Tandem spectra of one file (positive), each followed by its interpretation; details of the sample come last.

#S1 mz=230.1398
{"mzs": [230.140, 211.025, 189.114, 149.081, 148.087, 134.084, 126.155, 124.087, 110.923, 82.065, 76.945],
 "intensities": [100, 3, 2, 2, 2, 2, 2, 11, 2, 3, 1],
 "assignment": ["C12H16N5+ precursor", "", "C10H13N4+ (loss of C2H3N)", "", "C8H10N3+ (loss of C4H6N2)", "C8H10N2+•", "", "C6H10N3+", "", "C5H8N+", ""]}
Result: Composition C12H16N5+; not identified further. Likely class: Diazines. Confidence 0.99. Retention time: 10.1 min.

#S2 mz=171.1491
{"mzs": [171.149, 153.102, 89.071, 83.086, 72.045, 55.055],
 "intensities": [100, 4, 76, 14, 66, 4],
 "assignment": ["C9H19N2O+ precursor", "", "C3H9N2O+ (loss of C6H10)", "C6H11+ (loss of C3H8N2O)", "C3H6NO+ (loss of C6H13N)", "C4H7+"]}
Result: Likely formula C9H18N2O ([M+H]+, ion C9H19N2O+). Confidence 0.91. Retention time: 10.1 min.
Possible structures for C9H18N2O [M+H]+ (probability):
- 3-Cyclohexyl-1,1-dimethylurea, CN(C)C(=O)NC1CCCCC1 (28%)
- something else (72%)

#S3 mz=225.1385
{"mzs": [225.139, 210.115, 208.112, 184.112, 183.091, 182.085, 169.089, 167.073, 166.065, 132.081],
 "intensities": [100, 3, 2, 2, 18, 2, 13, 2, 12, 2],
 "assignment": ["C15H17N2+ precursor", "C14H14N2+•", "C15H14N+ (loss of NH3)", "C13H14N+ (loss of C2H3N)", "C12H11N2+ (loss of C3H6)", "C12H10N2+•", "C12H11N+•", "C12H9N+•", "C12H8N+ (loss of C3H9N)", "C9H10N+ (loss of C6H7N)"]}
Result: Likely formula C15H16N2 ([M+H]+, ion C15H17N2+). Confidence 0.89. Retention time: 10.2 min.

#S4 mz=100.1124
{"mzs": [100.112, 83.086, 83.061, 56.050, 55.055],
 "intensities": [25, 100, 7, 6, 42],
 "assignment": ["C6H14N+ precursor", "C6H11+ (loss of NH3)", "", "C3H6N+ (loss of C3H8)", "C4H7+ (loss of C2H7N)"]}
Result: Composition C6H14N+; not identified further. Confidence 1.00. Retention time: 10.2 min.

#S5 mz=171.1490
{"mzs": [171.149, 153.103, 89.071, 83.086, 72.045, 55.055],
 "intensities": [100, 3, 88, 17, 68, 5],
 "assignment": ["C9H19N2O+ precursor", "", "C3H9N2O+ (loss of C6H10)", "C6H11+ (loss of C3H8N2O)", "C3H6NO+ (loss of C6H13N)", "C4H7+"]}
Result: Likely formula C9H18N2O ([M+H]+, ion C9H19N2O+). Confidence 0.91. Retention time: 10.3 min.
Possible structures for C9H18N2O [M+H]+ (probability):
- 3-Cyclohexyl-1,1-dimethylurea, CN(C)C(=O)NC1CCCCC1 (28%)
- something else (72%)

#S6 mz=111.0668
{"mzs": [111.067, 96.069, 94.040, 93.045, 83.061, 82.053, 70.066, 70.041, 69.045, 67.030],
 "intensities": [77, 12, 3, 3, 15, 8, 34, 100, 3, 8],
 "assignment": ["C4H7N4+ precursor", "", "", "", "", "", "", "", "", "C3H3N2+ (loss of CH4N2)"]}
Result: Composition C4H7N4+; not identified further. Confidence 0.99. Retention time: 10.4 min.

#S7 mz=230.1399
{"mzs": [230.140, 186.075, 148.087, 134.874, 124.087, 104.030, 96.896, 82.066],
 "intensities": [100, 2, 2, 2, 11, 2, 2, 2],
 "assignment": ["C12H16N5+ precursor", "", "C8H10N3+ (loss of C4H6N2)", "", "C6H10N3+", "", "", "C5H8N+"]}
Result: Composition C12H16N5+; not identified further. Confidence 0.91. Retention time: 10.5 min.

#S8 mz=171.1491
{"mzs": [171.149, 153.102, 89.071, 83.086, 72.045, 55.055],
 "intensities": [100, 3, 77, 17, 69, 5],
 "assignment": ["C9H19N2O+ precursor", "", "C3H9N2O+ (loss of C6H10)", "C6H11+ (loss of C3H8N2O)", "C3H6NO+ (loss of C6H13N)", "C4H7+"]}
Result: Likely formula C9H18N2O ([M+H]+, ion C9H19N2O+). Confidence 0.91. Retention time: 10.5 min.
Possible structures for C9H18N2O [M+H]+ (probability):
- 3-Cyclohexyl-1,1-dimethylurea, CN(C)C(=O)NC1CCCCC1 (28%)
- something else (72%)

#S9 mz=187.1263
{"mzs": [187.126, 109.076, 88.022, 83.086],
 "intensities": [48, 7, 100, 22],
 "assignment": ["C9H19N2S+ precursor", "C6H9N2+ (loss of C3H10S)", "C3H6NS+ (loss of C6H13N)", "C6H11+"]}
Result: Likely formula C9H18N2S ([M+H]+, ion C9H19N2S+). Confidence 0.93. Retention time: 10.5 min.
Possible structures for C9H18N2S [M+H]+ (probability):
- 3-cyclohexyl-1,1-dimethylthiourea, CN(C)C(=S)NC1CCCCC1 (23%)
- 3-butyl-2,3,6,7-tetrahydro-1,4-thiazepin-5-amine, CCCCC1CSCCC(N)=N1 (4%)
- something else (73%)

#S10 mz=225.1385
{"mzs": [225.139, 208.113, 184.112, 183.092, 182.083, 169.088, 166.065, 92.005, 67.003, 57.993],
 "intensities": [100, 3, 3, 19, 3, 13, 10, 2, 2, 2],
 "assignment": ["C15H17N2+ precursor", "C15H14N+ (loss of NH3)", "C13H14N+ (loss of C2H3N)", "C12H11N2+ (loss of C3H6)", "", "C12H11N+•", "C12H8N+ (loss of C3H9N)", "", "", ""]}
Result: Likely formula C15H16N2 ([M+H]+, ion C15H17N2+). Confidence 0.87. Retention time: 10.6 min.

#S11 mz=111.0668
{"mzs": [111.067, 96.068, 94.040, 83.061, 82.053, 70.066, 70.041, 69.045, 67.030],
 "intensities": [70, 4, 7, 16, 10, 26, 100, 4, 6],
 "assignment": ["C4H7N4+ precursor", "", "C4H4N3+ (loss of NH3)", "", "", "", "", "C3H5N2+ (loss of CH2N2)", "C3H3N2+ (loss of CH4N2)"]}
Result: Composition C4H7N4+; not identified further. Confidence 0.99. Retention time: 10.6 min.

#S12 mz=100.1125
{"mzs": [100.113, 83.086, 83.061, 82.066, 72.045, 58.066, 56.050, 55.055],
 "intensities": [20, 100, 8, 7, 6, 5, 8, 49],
 "assignment": ["C6H14N+ precursor", "C6H11+ (loss of NH3)", "", "", "", "C3H8N+ (loss of C3H6)", "C3H6N+ (loss of C3H8)", "C4H7+ (loss of C2H7N)"]}
Result: Composition C6H14N+; not identified further. Confidence 1.00. Retention time: 10.6 min.

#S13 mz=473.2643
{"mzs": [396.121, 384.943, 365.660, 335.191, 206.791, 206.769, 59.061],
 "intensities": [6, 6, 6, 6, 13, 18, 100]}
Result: Unassigned. Retention time: 10.6 min.

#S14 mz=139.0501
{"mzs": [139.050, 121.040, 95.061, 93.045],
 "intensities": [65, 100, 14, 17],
 "assignment": ["C6H7N2O2+ precursor", "C6H5N2O+ (loss of H2O)", "C5H7N2+ (loss of CO2)", "C5H5N2+ (loss of CH2O2)"]}
Result: C6H6N2O2, seen as [M+H]+. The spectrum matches Urocanic acid, O=C(O)C=Cc1cnc[nH]1 (MSI level 2). Class: Organoheterocyclic compounds / Azoles. Retention time: 10.7 min.

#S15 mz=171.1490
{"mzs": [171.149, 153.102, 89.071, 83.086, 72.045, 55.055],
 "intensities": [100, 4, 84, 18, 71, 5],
 "assignment": ["C9H19N2O+ precursor", "", "C3H9N2O+ (loss of C6H10)", "C6H11+ (loss of C3H8N2O)", "C3H6NO+ (loss of C6H13N)", "C4H7+"]}
Result: Likely formula C9H18N2O ([M+H]+, ion C9H19N2O+). Confidence 0.90. Retention time: 10.7 min.
Possible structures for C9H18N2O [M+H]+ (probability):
- 3-Cyclohexyl-1,1-dimethylurea, CN(C)C(=O)NC1CCCCC1 (28%)
- something else (72%)

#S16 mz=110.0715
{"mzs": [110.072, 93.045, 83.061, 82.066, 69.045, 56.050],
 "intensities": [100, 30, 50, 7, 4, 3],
 "assignment": ["C5H8N3+ precursor", "C5H5N2+ (loss of NH3)", "C4H7N2+ (loss of HCN)", "", "C3H5N2+ (loss of C2H3N)", "C3H6N+ (loss of C2H2N2)"]}
Result: Likely formula C5H7N3 ([M+H]+, ion C5H8N3+). Confidence 0.90. Retention time: 10.7 min.
Possible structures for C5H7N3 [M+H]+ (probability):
- 2-(1H-imidazol-5-yl)ethenamine, NC=Cc1cnc[nH]1 (7%)
- 3,4-diaminopyridine, N=c1cc[nH]cc1N (4%)
- something else (89%)

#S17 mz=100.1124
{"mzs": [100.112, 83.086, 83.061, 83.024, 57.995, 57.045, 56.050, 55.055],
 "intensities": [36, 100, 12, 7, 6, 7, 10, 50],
 "assignment": ["C6H14N+ precursor", "C6H11+ (loss of NH3)", "", "", "", "", "C3H6N+ (loss of C3H8)", "C4H7+ (loss of C2H7N)"]}
Result: Composition C6H14N+; not identified further. Confidence 1.00. Retention time: 10.8 min.

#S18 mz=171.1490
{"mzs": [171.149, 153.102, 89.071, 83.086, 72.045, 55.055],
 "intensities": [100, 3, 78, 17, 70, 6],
 "assignment": ["C9H19N2O+ precursor", "", "C3H9N2O+ (loss of C6H10)", "C6H11+ (loss of C3H8N2O)", "C3H6NO+ (loss of C6H13N)", "C4H7+"]}
Result: Likely formula C9H18N2O ([M+H]+, ion C9H19N2O+). Confidence 0.90. Retention time: 10.9 min.
Possible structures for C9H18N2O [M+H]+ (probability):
- 3-Cyclohexyl-1,1-dimethylurea, CN(C)C(=O)NC1CCCCC1 (28%)
- something else (72%)

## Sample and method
Organism: Homo sapiens
Mass spectrometer: Q-Exactive HF
Sample metadata: treatment: before mindfulness training (control); time: before training
Study: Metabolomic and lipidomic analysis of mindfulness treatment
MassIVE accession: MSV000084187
